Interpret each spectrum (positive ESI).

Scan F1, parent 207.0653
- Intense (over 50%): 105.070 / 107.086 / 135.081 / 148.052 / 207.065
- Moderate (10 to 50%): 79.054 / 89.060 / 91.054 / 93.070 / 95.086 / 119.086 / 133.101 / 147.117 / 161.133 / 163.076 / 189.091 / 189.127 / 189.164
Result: Ion formula C11H11O4+; adduct and structure open. Confidence 0.99. RT 531 s.
Annotated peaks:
  79.054 = C6H7+ loss of C5H4O4
  91.054 = C7H7+ loss of C4H4O4
  93.070 = C7H9+ loss of C4H2O4
  105.070 = C8H9+ loss of C3H2O4
  107.086 = C8H11+ loss of C3O4
  119.086 = C9H11+ loss of C2O4
  135.081 = C9H11O+ loss of C2O3
  148.052 = C9H8O2+•
  163.076 = C10H11O2+ loss of CO2
  207.065 = C11H11O4+ (precursor)

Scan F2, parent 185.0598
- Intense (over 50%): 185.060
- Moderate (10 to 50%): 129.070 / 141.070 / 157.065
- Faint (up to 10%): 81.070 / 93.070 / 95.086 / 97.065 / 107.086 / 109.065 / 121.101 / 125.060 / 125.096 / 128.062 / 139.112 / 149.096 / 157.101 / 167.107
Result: Ion formula C12H9O2+; adduct and structure open. Confidence 1.00. RT 527 s.
Annotated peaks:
  129.070 = C10H9+ loss of C2O2
  141.070 = C11H9+ loss of CO2
  157.065 = C11H9O+ loss of CO
  185.060 = C12H9O2+ (precursor)

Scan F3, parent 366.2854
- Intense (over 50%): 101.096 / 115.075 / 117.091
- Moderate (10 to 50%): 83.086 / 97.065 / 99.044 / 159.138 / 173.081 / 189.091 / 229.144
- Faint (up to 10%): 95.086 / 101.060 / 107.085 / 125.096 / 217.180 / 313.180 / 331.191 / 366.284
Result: Ion C18H40NO6+, likely [M+NH4]+ of C18H36O6; structure open. Confidence 0.96. RT 532 s.
Annotated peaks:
  83.086 = C6H11+
  95.086 = C7H11+
  97.065 = C6H9O+
  99.044 = C5H7O2+
  101.060 = C5H9O2+
  101.096 = C6H13O+
  107.085 = C8H11+
  115.075 = C6H11O2+
  117.091 = C6H13O2+
  125.096 = C8H13O+
  159.138 = C9H19O2+
  173.081 = C8H13O4+ loss of C10H27NO2
  217.180 = C12H25O3+ loss of C6H15NO3
  366.284 = C18H40NO6+ (precursor)

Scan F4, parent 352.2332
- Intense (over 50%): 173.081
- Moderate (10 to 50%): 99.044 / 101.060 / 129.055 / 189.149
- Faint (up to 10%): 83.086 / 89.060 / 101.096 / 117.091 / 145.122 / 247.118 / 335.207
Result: Ion C16H34NO7+, likely [M+NH4]+ of C16H30O7; structure open. Confidence 0.98. RT 522 s.
Chance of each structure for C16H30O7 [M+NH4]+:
  CCCCOCCOCCOCCOC(=O)CCCC(=O)OC (in silico), p=0.18
  other, p=0.82
Annotated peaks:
  89.060 = C4H9O2+
  99.044 = C5H7O2+
  101.060 = C5H9O2+
  101.096 = C6H13O+
  129.055 = C6H9O3+
  173.081 = C8H13O4+ loss of C8H21NO3
  189.149 = C10H21O3+ loss of C6H13NO4

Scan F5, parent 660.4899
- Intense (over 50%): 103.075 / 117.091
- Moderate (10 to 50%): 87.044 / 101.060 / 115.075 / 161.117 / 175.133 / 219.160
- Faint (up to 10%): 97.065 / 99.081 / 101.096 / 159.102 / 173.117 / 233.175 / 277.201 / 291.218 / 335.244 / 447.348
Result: Ion C32H70NO12+, likely [M+NH4]+ of C32H66O12; structure open. Confidence 0.98. RT 534 s.
Chance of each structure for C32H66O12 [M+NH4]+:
  CC(O)COC(C)COC(C)COC(C)COC(C)COC(C)COC(C)COC(C)COC(C)COC(C)COCCO (in silico), p=0.08
  CC(CO)OCC(C)OCC(C)OCC(C)OCC(C)OCC(C)OCC(C)OCC(C)OCC(C)OCC(C)OCCO (in silico), p=0.06
  CCOCC(O)COC(C)COC(C)COC(C)COC(C)COC(C)COC(C)COC(C)COC(C)COC(C)CO, p=0.04
  other, p=0.82
Annotated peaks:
  87.044 = C4H7O2+
  97.065 = C6H9O+
  99.081 = C6H11O+
  101.060 = C5H9O2+
  101.096 = C6H13O+
  103.075 = C5H11O2+
  115.075 = C6H11O2+
  117.091 = C6H13O2+
  161.117 = C8H17O3+
  175.133 = C9H19O3+
  219.160 = C11H23O4+
  233.175 = C12H25O4+
  277.201 = C14H29O5+

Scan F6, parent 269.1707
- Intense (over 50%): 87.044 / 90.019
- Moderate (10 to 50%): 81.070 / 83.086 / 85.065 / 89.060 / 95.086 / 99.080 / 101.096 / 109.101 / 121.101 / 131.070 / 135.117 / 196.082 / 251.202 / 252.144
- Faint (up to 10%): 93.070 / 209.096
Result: Ion C10H25N2O6+, likely [M+NH4]+ of C10H21NO6; structure open. Confidence 0.97. RT 532 s.
Annotated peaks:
  81.070 = C6H9+ loss of C4H16N2O6
  83.086 = C6H11+ loss of C4H14N2O6
  85.065 = C5H9O+ loss of C5H16N2O5
  87.044 = C4H7O2+ loss of C6H18N2O4
  89.060 = C4H9O2+ loss of C6H16N2O4
  90.019 = C2H4NO3+ loss of C8H21NO3
  93.070 = C7H9+ loss of C3H16N2O6
  95.086 = C7H11+ loss of C3H14N2O6
  99.080 = C6H11O+ loss of C4H14N2O5
  101.096 = C6H13O+ loss of C4H12N2O5
  109.101 = C8H13+ loss of C2H12N2O6
  131.070 = C6H11O3+ loss of C4H14N2O3
  196.082 = C6H14NO6+ loss of C4H11N
  252.144 = C10H22NO6+ loss of NH3

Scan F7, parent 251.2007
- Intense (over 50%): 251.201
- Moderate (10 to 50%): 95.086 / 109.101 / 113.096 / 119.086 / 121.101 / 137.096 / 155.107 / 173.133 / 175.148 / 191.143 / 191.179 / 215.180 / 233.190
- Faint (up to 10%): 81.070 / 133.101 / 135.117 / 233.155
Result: Ion formula C16H27O2+; adduct and structure open. Confidence 1.00. RT 518 s.
Annotated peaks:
  81.070 = C6H9+ loss of C10H18O2
  95.086 = C7H11+ loss of C9H16O2
  109.101 = C8H13+ loss of C8H14O2
  113.096 = C7H13O+ loss of C9H14O
  119.086 = C9H11+ loss of C7H16O2
  133.101 = C10H13+ loss of C6H14O2
  135.117 = C10H15+ loss of C6H12O2
  137.096 = C9H13O+ loss of C7H14O
  155.107 = C9H15O2+ loss of C7H12
  173.133 = C13H17+ loss of C3H10O2
  175.148 = C13H19+ loss of C3H8O2
  191.143 = C13H19O+ loss of C3H8O
  191.179 = C14H23+ loss of C2H4O2
  215.180 = C16H23+ loss of 2 H2O
  233.190 = C16H25O+ loss of H2O
  251.201 = C16H27O2+ (precursor)

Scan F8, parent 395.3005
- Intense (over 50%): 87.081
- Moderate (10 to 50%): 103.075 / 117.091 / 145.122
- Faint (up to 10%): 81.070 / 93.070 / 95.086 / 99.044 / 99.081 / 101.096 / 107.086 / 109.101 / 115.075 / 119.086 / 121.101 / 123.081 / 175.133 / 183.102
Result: Ion C20H43O7+, likely [M+H]+ of C20H42O7; structure open. Class: Organooxygen compounds. Confidence 0.93. RT 508 s.
Chance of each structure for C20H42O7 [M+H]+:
  CCOCC(C)OCC(C)OCC(C)OCC(C)OCC(C)OCC(C)O, p=0.12
  CCOC(C)COC(C)COC(C)COC(C)COC(C)COC(C)CO, p=0.09
  other, p=0.79
Annotated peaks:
  81.070 = C6H9+
  87.081 = C5H11O+
  93.070 = C7H9+
  95.086 = C7H11+
  99.044 = C5H7O2+
  99.081 = C6H11O+
  101.096 = C6H13O+
  103.075 = C5H11O2+
  107.086 = C8H11+
  109.101 = C8H13+
  115.075 = C6H11O2+
  117.091 = C6H13O2+
  119.086 = C9H11+
  123.081 = C8H11O+
  145.122 = C8H17O2+
  175.133 = C9H19O3+
  183.102 = C10H15O3+

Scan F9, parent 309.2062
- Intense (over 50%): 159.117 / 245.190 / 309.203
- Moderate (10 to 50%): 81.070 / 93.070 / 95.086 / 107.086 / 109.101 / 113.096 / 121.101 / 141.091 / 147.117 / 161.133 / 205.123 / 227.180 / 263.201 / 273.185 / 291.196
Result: No annotation. RT 537 s.

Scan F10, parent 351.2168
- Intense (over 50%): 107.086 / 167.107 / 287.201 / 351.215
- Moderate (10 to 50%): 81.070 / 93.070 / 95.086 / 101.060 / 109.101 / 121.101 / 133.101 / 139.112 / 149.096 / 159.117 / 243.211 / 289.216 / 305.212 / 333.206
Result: Ion formula C20H31O5+; adduct and structure open. Confidence 1.00. RT 530 s.
Annotated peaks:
  81.070 = C6H9+
  93.070 = C7H9+
  95.086 = C7H11+
  101.060 = C5H9O2+
  107.086 = C8H11+
  109.101 = C8H13+
  133.101 = C10H13+
  139.112 = C9H15O+
  149.096 = C10H13O+
  159.117 = C12H15+ loss of C8H16O5
  167.107 = C10H15O2+ loss of C10H16O3
  243.211 = C18H27+ loss of C2H4O5
  287.201 = C19H27O2+ loss of CH2O2 + H2O
  289.216 = C19H29O2+ loss of CH2O3
  305.212 = C19H29O3+ loss of CH2O2
  333.206 = C20H29O4+ loss of H2O
  351.215 = C20H31O5+ (precursor)

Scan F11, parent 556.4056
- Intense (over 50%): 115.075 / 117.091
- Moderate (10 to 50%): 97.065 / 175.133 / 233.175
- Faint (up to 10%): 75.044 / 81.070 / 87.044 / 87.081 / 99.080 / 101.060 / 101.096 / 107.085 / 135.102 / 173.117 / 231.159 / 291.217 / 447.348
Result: Ion C27H58NO10+, likely [M+NH4]+ of C27H54O10; structure open. Confidence 0.97. RT 520 s.
Annotated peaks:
  87.044 = C4H7O2+
  97.065 = C6H9O+
  99.080 = C6H11O+
  101.060 = C5H9O2+
  101.096 = C6H13O+
  115.075 = C6H11O2+
  117.091 = C6H13O2+
  173.117 = C9H17O3+
  175.133 = C9H19O3+
  233.175 = C12H25O4+

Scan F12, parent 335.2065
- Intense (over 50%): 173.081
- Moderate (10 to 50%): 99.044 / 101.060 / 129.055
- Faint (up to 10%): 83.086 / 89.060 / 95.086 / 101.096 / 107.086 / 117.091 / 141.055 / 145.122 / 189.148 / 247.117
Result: Ion C16H31O7+, likely [M+H]+ of C16H30O7; structure open. Confidence 0.99. RT 522 s.
Chance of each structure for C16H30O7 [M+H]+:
  CCCCOCCOCCOCCOC(=O)CCCC(=O)OC (in silico), p=0.15
  other, p=0.85
Annotated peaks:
  89.060 = C4H9O2+
  99.044 = C5H7O2+
  101.060 = C5H9O2+
  101.096 = C6H13O+
  129.055 = C6H9O3+
  173.081 = C8H13O4+ loss of C8H18O3
  189.148 = C10H21O3+ loss of C6H10O4

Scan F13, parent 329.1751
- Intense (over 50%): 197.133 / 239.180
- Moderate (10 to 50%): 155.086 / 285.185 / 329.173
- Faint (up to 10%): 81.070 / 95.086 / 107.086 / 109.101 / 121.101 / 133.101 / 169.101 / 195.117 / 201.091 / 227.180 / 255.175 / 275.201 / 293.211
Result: Ion formula C20H25O4+; adduct and structure open. Confidence 0.99. RT 539 s.
Annotated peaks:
  81.070 = C6H9+
  95.086 = C7H11+
  155.086 = C12H11+ loss of C8H14O4
  169.101 = C13H13+ loss of C7H12O4
  195.117 = C15H15+ loss of C5H10O4
  197.133 = C15H17+ loss of C5H8O4
  239.180 = C18H23+ loss of C2H2O4
  255.175 = C18H23O+ loss of C2H2O3
  285.185 = C19H25O2+ loss of CO2
  329.173 = C20H25O4+ (precursor)

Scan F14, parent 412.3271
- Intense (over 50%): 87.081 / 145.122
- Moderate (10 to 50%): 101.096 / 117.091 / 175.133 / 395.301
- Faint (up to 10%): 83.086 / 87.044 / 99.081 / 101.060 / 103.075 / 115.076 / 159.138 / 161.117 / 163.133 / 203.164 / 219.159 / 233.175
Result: Ion C20H46NO7+, likely [M+NH4]+ of C20H42O7; structure open. Class: Organooxygen compounds. Confidence 0.97. RT 507 s.
Annotated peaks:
  87.081 = C5H11O+
  101.096 = C6H13O+
  103.075 = C5H11O2+
  115.076 = C6H11O2+
  117.091 = C6H13O2+
  145.122 = C8H17O2+
  159.138 = C9H19O2+
  175.133 = C9H19O3+
  203.164 = C11H23O3+
  395.301 = C20H43O7+ loss of NH3

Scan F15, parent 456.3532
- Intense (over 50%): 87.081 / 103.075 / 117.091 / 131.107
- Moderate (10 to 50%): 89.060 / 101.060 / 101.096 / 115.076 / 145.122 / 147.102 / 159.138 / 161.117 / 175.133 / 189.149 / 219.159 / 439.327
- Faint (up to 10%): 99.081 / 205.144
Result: Ion C22H50NO8+, likely [M+NH4]+ of C22H46O8; structure open. Class: Organooxygen compounds. Confidence 0.97. RT 509 s.
Annotated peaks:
  87.081 = C5H11O+
  89.060 = C4H9O2+
  99.081 = C6H11O+
  101.060 = C5H9O2+
  101.096 = C6H13O+
  103.075 = C5H11O2+
  115.076 = C6H11O2+
  117.091 = C6H13O2+
  131.107 = C7H15O2+
  145.122 = C8H17O2+
  147.102 = C7H15O3+
  159.138 = C9H19O2+
  161.117 = C8H17O3+
  175.133 = C9H19O3+
  189.149 = C10H21O3+
  205.144 = C10H21O4+
  219.159 = C11H23O4+
  439.327 = C22H47O8+ loss of NH3

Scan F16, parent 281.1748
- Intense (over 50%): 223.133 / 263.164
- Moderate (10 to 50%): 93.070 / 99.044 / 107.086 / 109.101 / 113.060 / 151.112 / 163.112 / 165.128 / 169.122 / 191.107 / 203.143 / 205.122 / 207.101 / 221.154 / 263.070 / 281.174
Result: Ion C16H25O4+, likely [M+H]+ of C16H24O4; structure open. Confidence 0.76. RT 515 s.
Annotated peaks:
  93.070 = C7H9+ loss of C9H16O4
  99.044 = C5H7O2+ loss of C11H18O2
  107.086 = C8H11+ loss of C8H14O4
  109.101 = C8H13+ loss of C8H12O4
  113.060 = C6H9O2+ loss of C10H16O2
  151.112 = C10H15O+ loss of C6H10O3
  163.112 = C11H15O+ loss of C5H10O3
  165.128 = C11H17O+ loss of C5H8O3
  169.122 = C10H17O2+ loss of C6H8O2
  191.107 = C12H15O2+ loss of C4H10O2
  203.143 = C14H19O+ loss of C2H6O3
  205.122 = C13H17O2+ loss of C3H8O2
  207.101 = C12H15O3+ loss of C4H10O
  221.154 = C14H21O2+ loss of C2H4O2
  223.133 = C13H19O3+ loss of C3H6O
  263.164 = C16H23O3+ loss of H2O
  281.174 = C16H25O4+ (precursor)

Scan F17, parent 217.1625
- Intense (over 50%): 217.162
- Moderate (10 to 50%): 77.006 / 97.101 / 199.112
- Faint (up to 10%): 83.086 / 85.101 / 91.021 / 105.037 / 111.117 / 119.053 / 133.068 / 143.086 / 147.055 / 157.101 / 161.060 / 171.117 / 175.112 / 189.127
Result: Ion C12H25OS+, likely [M+H]+ of C12H24OS; structure open. Confidence 0.91. RT 534 s.
Annotated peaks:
  77.006 = C2H5OS+ loss of C10H20
  83.086 = C6H11+ loss of C6H14OS
  85.101 = C6H13+ loss of C6H12OS
  91.021 = C3H7OS+ loss of C9H18
  97.101 = C7H13+ loss of C5H12OS
  105.037 = C4H9OS+ loss of C8H16
  111.117 = C8H15+ loss of C4H10OS
  119.053 = C5H11OS+ loss of C7H14
  133.068 = C6H13OS+ loss of C6H12
  217.162 = C12H25OS+ (precursor)

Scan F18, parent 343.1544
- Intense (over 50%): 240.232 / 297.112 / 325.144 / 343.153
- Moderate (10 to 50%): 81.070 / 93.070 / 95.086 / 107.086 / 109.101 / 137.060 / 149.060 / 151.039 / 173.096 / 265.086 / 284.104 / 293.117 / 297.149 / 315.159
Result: Ion C20H23O5+, likely [M+H]+ of C20H22O5; structure open. Class: 2-arylbenzofuran flavonoids. Confidence 1.00. RT 528 s.
Chance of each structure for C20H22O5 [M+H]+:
  COc1cc(-c2oc3c(OC)cc(CCCO)cc3c2C)ccc1O (in silico), p=0.15
  other, p=0.85
Annotated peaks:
  81.070 = C6H9+
  93.070 = C7H9+
  95.086 = C7H11+
  107.086 = C8H11+
  109.101 = C8H13+
  137.060 = C8H9O2+
  149.060 = C9H9O2+ loss of C11H14O3
  151.039 = C8H7O3+ loss of C12H16O2
  173.096 = C12H13O+ loss of C8H10O4
  265.086 = C17H13O3+ loss of C3H10O2
  284.104 = C17H16O4+•
  293.117 = C19H17O3+ loss of CH6O2
  297.112 = C18H17O4+ loss of C2H6O
  297.149 = C19H21O3+ loss of CH2O2
  315.159 = C19H23O4+ loss of CO
  325.144 = C20H21O4+ loss of H2O
  343.153 = C20H23O5+ (precursor)

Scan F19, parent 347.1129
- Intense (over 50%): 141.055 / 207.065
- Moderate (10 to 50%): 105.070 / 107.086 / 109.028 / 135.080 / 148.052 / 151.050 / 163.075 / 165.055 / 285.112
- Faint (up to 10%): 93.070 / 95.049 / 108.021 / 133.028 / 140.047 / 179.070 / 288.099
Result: Ion C18H19O7+, likely [M+H]+ of C18H18O7; structure open. Confidence 0.83. RT 531 s.
Annotated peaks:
  93.070 = C7H9+
  95.049 = C6H7O+
  105.070 = C8H9+
  107.086 = C8H11+
  109.028 = C6H5O2+
  133.028 = C8H5O2+
  135.080 = C9H11O+
  141.055 = C7H9O3+
  148.052 = C9H8O2+•
  163.075 = C10H11O2+ loss of C8H8O5
  165.055 = C9H9O3+ loss of C9H10O4
  179.070 = C10H11O3+ loss of C8H8O4
  207.065 = C11H11O4+ loss of C7H8O3
  285.112 = C17H17O4+ loss of CH2O3

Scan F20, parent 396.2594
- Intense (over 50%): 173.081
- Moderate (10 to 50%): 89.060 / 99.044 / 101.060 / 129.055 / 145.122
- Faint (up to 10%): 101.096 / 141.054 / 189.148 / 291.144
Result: Ion C18H38NO8+, likely [M+NH4]+ of C18H34O8; structure open. Confidence 1.00. RT 520 s.
Chance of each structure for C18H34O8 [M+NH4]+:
  CCCCOCCOCCOCCOCCOC(=O)CCCC(=O)OC (in silico), p=0.19
  other, p=0.81
Annotated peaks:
  89.060 = C4H9O2+
  99.044 = C5H7O2+
  101.060 = C5H9O2+
  129.055 = C6H9O3+
  145.122 = C8H17O2+
  173.081 = C8H13O4+

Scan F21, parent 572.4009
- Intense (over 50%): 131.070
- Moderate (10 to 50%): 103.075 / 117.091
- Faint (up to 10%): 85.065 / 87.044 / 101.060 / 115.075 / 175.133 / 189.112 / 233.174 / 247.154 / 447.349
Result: Ion C27H58NO11+, likely [M+NH4]+ of C27H54O11; structure open. Class: Organooxygen compounds. Confidence 0.99. RT 508 s.
Chance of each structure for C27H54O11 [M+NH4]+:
  CC(O)COC(C)COC(C)COC(C)COC(C)COC(C)COC(C)COC(C)COC(C)C(=O)O (in silico), p=0.21
  CC(O)COC(C)COC(C)COC(C)C(=O)OC(C)COC(C)COC(C)COC(C)COC(C)CO, p=0.06
  CC(O)COC(C)COC(C)COC(C)COC(C)COC(C)COC(C)COC(C)COCCC(=O)O, p=0.04
  other, p=0.69
Annotated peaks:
  101.060 = C5H9O2+
  103.075 = C5H11O2+
  117.091 = C6H13O2+
  131.070 = C6H11O3+
  175.133 = C9H19O3+
  189.112 = C9H17O4+

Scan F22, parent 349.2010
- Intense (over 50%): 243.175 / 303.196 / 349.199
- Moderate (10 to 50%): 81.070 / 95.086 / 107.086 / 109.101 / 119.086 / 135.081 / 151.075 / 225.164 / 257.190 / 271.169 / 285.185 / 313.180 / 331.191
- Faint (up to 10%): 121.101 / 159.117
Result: Ion C20H29O5+, likely [M+H]+ of C20H28O5; structure open. Confidence 0.92. RT 537 s.
Annotated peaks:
  81.070 = C6H9+
  95.086 = C7H11+
  107.086 = C8H11+
  109.101 = C8H13+
  119.086 = C9H11+
  135.081 = C9H11O+
  151.075 = C9H11O2+ loss of C11H18O3
  159.117 = C12H15+ loss of C8H14O5
  225.164 = C17H21+ loss of C3H8O5
  243.175 = C17H23O+ loss of C3H6O4
  257.190 = C18H25O+ loss of C2H4O4
  271.169 = C18H23O2+ loss of C2H6O3
  285.185 = C19H25O2+ loss of CH2O2 + H2O
  303.196 = C19H27O3+ loss of CH2O2
  313.180 = C20H25O3+ loss of 2 H2O
  331.191 = C20H27O4+ loss of H2O
  349.199 = C20H29O5+ (precursor)

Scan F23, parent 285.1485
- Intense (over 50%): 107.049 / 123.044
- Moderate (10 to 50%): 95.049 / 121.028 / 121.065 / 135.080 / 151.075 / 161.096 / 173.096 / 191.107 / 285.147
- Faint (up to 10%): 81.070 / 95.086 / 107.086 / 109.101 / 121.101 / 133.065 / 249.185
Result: Ion formula C18H21O3+; adduct and structure open. Confidence 1.00. RT 513 s.
Annotated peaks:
  81.070 = C6H9+
  95.049 = C6H7O+ loss of C12H14O2
  95.086 = C7H11+ loss of C11H10O3
  107.049 = C7H7O+ loss of C11H14O2
  107.086 = C8H11+ loss of C10H10O3
  109.101 = C8H13+ loss of C10H8O3
  121.028 = C7H5O2+ loss of C11H16O
  121.065 = C8H9O+ loss of C10H12O2
  123.044 = C7H7O2+ loss of C11H14O
  133.065 = C9H9O+ loss of C9H12O2
  135.080 = C9H11O+ loss of C9H10O2
  151.075 = C9H11O2+ loss of C9H10O
  161.096 = C11H13O+ loss of C7H8O2
  173.096 = C12H13O+ loss of C6H8O2
  191.107 = C12H15O2+ loss of C6H6O
  285.147 = C18H21O3+ (precursor)

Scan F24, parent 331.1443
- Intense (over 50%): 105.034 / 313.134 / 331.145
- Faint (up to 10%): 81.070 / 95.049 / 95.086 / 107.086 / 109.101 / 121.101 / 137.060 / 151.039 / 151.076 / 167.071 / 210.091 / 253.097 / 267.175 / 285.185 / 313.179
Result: Tentative composition C21H19N2O2+. Confidence 0.59. RT 529 s.
Chance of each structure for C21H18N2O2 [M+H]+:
  N-(3-benzamido-4-methylphenyl)benzamide, Cc1ccc(NC(=O)c2ccccc2)cc1NC(=O)c1ccccc1, p=0.17
  other, p=0.83
Annotated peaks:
  81.070 = C6H9+
  95.049 = C6H7O+
  95.086 = C7H11+
  105.034 = C7H5O+
  107.086 = C8H11+
  137.060 = C8H9O2+ loss of C13H10N2
  151.076 = C9H11O2+ loss of C12H8N2
  210.091 = C14H12NO+ loss of C7H7NO
  253.097 = C15H13N2O2+ loss of C6H6
  313.134 = C21H17N2O+ loss of H2O
  331.145 = C21H19N2O2+ (precursor)

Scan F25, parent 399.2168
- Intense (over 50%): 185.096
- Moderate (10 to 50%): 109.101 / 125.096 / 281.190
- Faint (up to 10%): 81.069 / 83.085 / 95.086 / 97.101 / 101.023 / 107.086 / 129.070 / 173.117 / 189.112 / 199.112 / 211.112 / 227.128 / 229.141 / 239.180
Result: Ion formula C24H31O5+; adduct and structure open. Confidence 0.97. RT 521 s.
Annotated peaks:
  97.101 = C7H13+
  109.101 = C8H13+
  125.096 = C8H13O+
  185.096 = C13H13O+
  189.112 = C9H17O4+
  199.112 = C14H15O+
  227.128 = C12H19O4+ loss of C12H12O
  281.190 = C20H25O+ loss of C4H6O4

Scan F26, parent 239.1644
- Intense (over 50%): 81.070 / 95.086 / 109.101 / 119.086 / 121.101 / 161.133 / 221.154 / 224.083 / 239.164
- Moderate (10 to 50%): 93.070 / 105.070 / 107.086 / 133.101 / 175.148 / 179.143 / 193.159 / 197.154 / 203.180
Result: Ion formula C14H23O3+; adduct and structure open. Confidence 0.99. RT 528 s.
Annotated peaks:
  81.070 = C6H9+ loss of C8H14O3
  93.070 = C7H9+ loss of C7H14O3
  95.086 = C7H11+ loss of C7H12O3
  105.070 = C8H9+ loss of C6H14O3
  107.086 = C8H11+ loss of C6H12O3
  109.101 = C8H13+ loss of C6H10O3
  119.086 = C9H11+ loss of C5H12O3
  133.101 = C10H13+ loss of C4H10O3
  161.133 = C12H17+ loss of C2H6O3
  175.148 = C13H19+ loss of CH2O2 + H2O
  179.143 = C12H19O+ loss of C2H4O2
  193.159 = C13H21O+ loss of CH2O2
  197.154 = C12H21O2+ loss of C2H2O
  221.154 = C14H21O2+ loss of H2O
  239.164 = C14H23O3+ (precursor)

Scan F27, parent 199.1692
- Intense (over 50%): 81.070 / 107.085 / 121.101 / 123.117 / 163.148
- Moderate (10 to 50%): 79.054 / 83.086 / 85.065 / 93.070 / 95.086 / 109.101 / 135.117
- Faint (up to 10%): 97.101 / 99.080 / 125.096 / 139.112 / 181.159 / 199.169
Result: Ion formula C12H23O2+; adduct and structure open. Confidence 1.00. RT 508 s.
Annotated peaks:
  79.054 = C6H7+ loss of C6H16O2
  81.070 = C6H9+ loss of C6H14O2
  83.086 = C6H11+ loss of C6H12O2
  85.065 = C5H9O+ loss of C7H14O
  93.070 = C7H9+ loss of C5H14O2
  95.086 = C7H11+ loss of C5H12O2
  97.101 = C7H13+ loss of C5H10O2
  99.080 = C6H11O+ loss of C6H12O
  107.085 = C8H11+ loss of C4H12O2
  109.101 = C8H13+ loss of C4H10O2
  123.117 = C9H15+ loss of C3H8O2
  125.096 = C8H13O+ loss of C4H10O
  135.117 = C10H15+ loss of C2H8O2
  139.112 = C9H15O+ loss of C3H8O
  163.148 = C12H19+ loss of 2 H2O
  181.159 = C12H21O+ loss of H2O
  199.169 = C12H23O2+ (precursor)

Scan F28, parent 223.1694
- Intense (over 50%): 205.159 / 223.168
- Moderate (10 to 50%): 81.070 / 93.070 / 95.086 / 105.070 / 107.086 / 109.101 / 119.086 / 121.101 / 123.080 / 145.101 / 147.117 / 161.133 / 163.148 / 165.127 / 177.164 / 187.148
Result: Level 3: related to the [M+H-H2O]+ ion of 5-hydroxyculmorin, CC1(C)C(O)CCC2(C)C3C(O)CC2(C)C(O)C31, with -CH2 (-14.0157 Da). Ion formula C14H23O2+. The scaffold is a hypothesis. RT 516 s.
Annotated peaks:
  81.070 = C6H9+ loss of C8H14O2
  93.070 = C7H9+ loss of C7H14O2
  95.086 = C7H11+ loss of C7H12O2
  105.070 = C8H9+ loss of C6H14O2
  107.086 = C8H11+ loss of C6H12O2
  109.101 = C8H13+ loss of C6H10O2
  119.086 = C9H11+ loss of C5H12O2
  123.080 = C8H11O+ loss of C6H12O
  145.101 = C11H13+ loss of C3H10O2
  147.117 = C11H15+ loss of C3H8O2
  161.133 = C12H17+ loss of C2H6O2
  163.148 = C12H19+ loss of C2H4O2
  177.164 = C13H21+ loss of CH2O2
  187.148 = C14H19+ loss of 2 H2O
  205.159 = C14H21O+ loss of H2O
  223.168 = C14H23O2+ (precursor)

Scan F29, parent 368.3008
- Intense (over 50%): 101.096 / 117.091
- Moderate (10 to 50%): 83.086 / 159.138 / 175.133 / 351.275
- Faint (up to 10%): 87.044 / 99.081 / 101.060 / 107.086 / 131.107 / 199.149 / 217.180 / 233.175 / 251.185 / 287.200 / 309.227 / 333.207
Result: Ion C18H42NO6+, likely [M+NH4]+ of C18H38O6; structure open. Class: Organooxygen compounds. Confidence 0.97. RT 505 s.
Chance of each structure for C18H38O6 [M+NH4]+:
  CCCOCCCOCCCOCCCOCCCOCCCO, p=0.08
  CCCOCC(C)OCC(C)OCC(C)OCC(C)OCC(C)O, p=0.04
  CC(O)COC(C)COC(C)COC(C)COC(C)COC(C)C (in silico), p=0.03
  other, p=0.85
Annotated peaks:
  83.086 = C6H11+
  87.044 = C4H7O2+
  99.081 = C6H11O+
  101.060 = C5H9O2+
  101.096 = C6H13O+
  107.086 = C8H11+
  117.091 = C6H13O2+
  131.107 = C7H15O2+
  159.138 = C9H19O2+
  175.133 = C9H19O3+ loss of C9H23NO3
  199.149 = C15H19+ loss of C3H23NO6
  309.227 = C15H33O6+ loss of C3H9N
  351.275 = C18H39O6+ loss of NH3

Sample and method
Source given for the study: environmental samples
MS platform: Q Exactive
Material: aerosol filter extract
Project: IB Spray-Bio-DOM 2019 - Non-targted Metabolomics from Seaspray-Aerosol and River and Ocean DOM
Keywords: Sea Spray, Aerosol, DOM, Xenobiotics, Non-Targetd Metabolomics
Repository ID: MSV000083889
